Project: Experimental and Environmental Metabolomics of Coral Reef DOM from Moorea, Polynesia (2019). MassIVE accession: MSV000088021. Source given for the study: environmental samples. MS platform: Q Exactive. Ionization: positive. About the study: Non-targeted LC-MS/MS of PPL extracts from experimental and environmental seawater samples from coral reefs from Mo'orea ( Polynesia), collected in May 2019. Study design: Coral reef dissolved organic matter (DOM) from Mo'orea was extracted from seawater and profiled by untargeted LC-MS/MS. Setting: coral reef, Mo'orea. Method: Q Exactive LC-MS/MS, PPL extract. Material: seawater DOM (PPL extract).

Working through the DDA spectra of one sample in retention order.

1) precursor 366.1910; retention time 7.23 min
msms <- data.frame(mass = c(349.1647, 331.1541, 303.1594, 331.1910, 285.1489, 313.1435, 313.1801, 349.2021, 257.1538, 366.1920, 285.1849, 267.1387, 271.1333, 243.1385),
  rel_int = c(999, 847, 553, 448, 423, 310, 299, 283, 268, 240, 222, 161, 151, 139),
  ion = c("C19H25O6+", "C19H23O5+", "C18H23O4+", NA, "C18H21O3+", "C19H21O4+", NA, NA, "C17H21O2+", "precursor", NA, "C18H19O2+", "C17H19O3+", "C16H19O2+"))
Assignment: Ion C19H28NO6+, likely [M+NH4]+ of C19H24O6; structure open. (p = 0.97)

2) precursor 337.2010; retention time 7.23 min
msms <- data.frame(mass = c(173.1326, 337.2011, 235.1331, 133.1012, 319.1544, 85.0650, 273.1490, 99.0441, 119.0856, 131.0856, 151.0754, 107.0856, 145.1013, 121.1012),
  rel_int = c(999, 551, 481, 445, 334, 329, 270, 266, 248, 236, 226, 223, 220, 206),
  ion = c("C13H17+", "precursor", "C14H19O3+", "C10H13+", NA, "C5H9O+", "C17H21O3+", "C5H7O2+", "C9H11+", "C10H11+", "C9H11O2+", "C8H11+", "C11H13+", "C9H13+"))
Assignment: Ion formula C19H29O5+; adduct and structure open. (p = 0.98)

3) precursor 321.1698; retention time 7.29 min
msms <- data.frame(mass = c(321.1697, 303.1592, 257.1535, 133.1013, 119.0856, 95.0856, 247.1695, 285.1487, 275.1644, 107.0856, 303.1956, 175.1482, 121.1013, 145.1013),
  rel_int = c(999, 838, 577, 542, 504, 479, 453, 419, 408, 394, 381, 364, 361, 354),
  ion = c("precursor", "C18H23O4+", "C17H21O2+", "C10H13+", "C9H11+", "C7H11+", "C16H23O2+", "C18H21O3+", "C17H23O3+", "C8H11+", NA, "C13H19+", "C9H13+", "C11H13+"))
Assignment: Ion formula C18H25O5+; adduct and structure open. (p = 1.00)

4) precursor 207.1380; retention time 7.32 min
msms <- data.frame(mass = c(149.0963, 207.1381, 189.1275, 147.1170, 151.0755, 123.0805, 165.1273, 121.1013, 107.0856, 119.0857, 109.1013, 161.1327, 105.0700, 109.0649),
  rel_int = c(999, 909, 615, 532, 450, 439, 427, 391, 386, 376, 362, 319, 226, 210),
  ion = c("C10H13O+", "precursor", "C13H17O+", "C11H15+", "C9H11O2+", "C8H11O+", "C11H17O+", "C9H13+", "C8H11+", "C9H11+", "C8H13+", "C12H17+", "C8H9+", "C7H9O+"))
Assignment: Ion formula C13H19O2+; adduct and structure open. (p = 1.00)

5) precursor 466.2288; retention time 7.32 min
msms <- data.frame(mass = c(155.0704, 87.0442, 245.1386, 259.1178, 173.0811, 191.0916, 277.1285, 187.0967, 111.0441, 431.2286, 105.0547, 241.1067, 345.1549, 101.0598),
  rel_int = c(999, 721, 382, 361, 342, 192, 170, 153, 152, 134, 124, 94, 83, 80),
  ion = c("C8H11O3+", "C4H7O2+", "C12H21O5+", "C12H19O6+", "C8H13O4+", "C8H15O5+", "C12H21O7+", "C9H15O4+", "C6H7O2+", NA, "C4H9O3+", "C12H17O5+", "C16H25O8+", "C5H9O2+"))
Assignment: Ion C20H36NO11+, likely [M+NH4]+ of C20H32O11; structure open. (p = 0.99).
Ranked candidates for C20H32O11 [M+NH4]+: 0.34 CC(O)CC(=O)OC(C)CC(=O)OC(C)CC(=O)OC(C)CC(=O)OC(C)CC(=O)O | 0.66 other
